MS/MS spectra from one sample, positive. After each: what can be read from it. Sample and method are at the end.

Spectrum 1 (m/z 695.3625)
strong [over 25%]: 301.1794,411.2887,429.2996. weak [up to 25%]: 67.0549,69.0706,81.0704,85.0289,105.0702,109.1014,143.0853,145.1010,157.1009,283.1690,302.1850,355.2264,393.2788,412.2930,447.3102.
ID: The ion is C36H55O13+. Confidence 0.94. Collision energy 27.5.
Fragment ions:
67.0549 C5H7+
69.0706 C5H9+
81.0704 C6H9+
85.0289 C4H5O2+
105.0702 C8H9+
109.1014 C8H13+
143.0853 C11H11+
145.1010 C11H13+
157.1009 C12H13+
283.1690 C19H23O2+
301.1794 C19H25O3+
355.2264 C23H31O3+
393.2788 C27H37O2+
411.2887 C27H39O3+
429.2996 C27H41O4+
447.3102 C27H43O5+

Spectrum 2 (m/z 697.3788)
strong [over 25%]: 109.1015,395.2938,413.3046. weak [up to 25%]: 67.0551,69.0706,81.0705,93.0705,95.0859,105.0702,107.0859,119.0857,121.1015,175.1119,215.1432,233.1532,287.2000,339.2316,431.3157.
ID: The ion is C36H57O13+. Class: Steroids and steroid derivatives. Confidence 0.99. Collision energy 27.5.
Fragment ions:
67.0551 C5H7+
69.0706 C5H9+
81.0705 C6H9+
93.0705 C7H9+
95.0859 C7H11+
105.0702 C8H9+
107.0859 C8H11+
109.1015 C8H13+
119.0857 C9H11+
121.1015 C9H13+
175.1119 C12H15O+
215.1432 C15H19O+
233.1532 C15H21O2+
287.2000 C19H27O2+
339.2316 C23H31O2+
395.2938 C27H39O2+
413.3046 C27H41O3+
431.3157 C27H43O4+

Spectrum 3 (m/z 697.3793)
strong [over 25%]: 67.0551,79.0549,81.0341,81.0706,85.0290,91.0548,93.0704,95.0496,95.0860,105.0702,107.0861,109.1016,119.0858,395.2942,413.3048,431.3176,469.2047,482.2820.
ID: The ion is C36H57O13+. Class: Steroids and steroid derivatives. Confidence 0.99. Collision energy 27.5.
Fragment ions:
67.0551 C5H7+
79.0549 C6H7+
81.0341 C5H5O+
81.0706 C6H9+
85.0290 C4H5O2+
91.0548 C7H7+
93.0704 C7H9+
95.0496 C6H7O+
95.0860 C7H11+
105.0702 C8H9+
107.0861 C8H11+
109.1016 C8H13+
119.0858 C9H11+
395.2942 C27H39O2+
413.3048 C27H41O3+
431.3176 C27H43O4+

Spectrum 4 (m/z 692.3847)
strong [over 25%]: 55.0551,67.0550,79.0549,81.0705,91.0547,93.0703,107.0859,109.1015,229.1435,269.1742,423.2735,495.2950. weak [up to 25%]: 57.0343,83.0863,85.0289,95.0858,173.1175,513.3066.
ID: Ion C33H58NO14+, likely [M+NH4]+ of C33H54O14; structure open. Confidence 0.95. Collision energy 27.5.
Fragment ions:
55.0551 C4H7+
57.0343 C3H5O+
67.0550 C5H7+
79.0549 C6H7+
81.0705 C6H9+
83.0863 C6H11+
85.0289 C4H5O2+
91.0547 C7H7+
93.0703 C7H9+
95.0858 C7H11+
107.0859 C8H11+
109.1015 C8H13+
173.1175 C9H17O3+
229.1435 C12H21O4+
269.1742 C15H25O4+
423.2735 C24H39O6+
495.2950 C27H43O8+
513.3066 C27H45O9+

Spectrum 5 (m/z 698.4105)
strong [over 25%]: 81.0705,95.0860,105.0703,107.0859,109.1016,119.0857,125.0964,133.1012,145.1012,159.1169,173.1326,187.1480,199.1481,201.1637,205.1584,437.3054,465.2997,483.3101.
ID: Ion C36H60NO12+, likely [M+NH4]+ of C36H56O12; structure open. Class: Prenol lipids. Confidence 1.00. Collision energy 27.5.
Fragment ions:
81.0705 C6H9+
95.0860 C7H11+
105.0703 C8H9+
107.0859 C8H11+
109.1016 C8H13+
119.0857 C9H11+
125.0964 C8H13O+
133.1012 C10H13+
145.1012 C11H13+
159.1169 C12H15+
173.1326 C13H17+
187.1480 C14H19+
199.1481 C15H19+
201.1637 C15H21+
205.1584 C14H21O+

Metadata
Organism listed for the study: Stachyurus yunnanensis
Mass spectrometer: Q Exactive
Study: Reference metabolome of Stachyurus yunnanensis, several tissues, redundant spectra removed
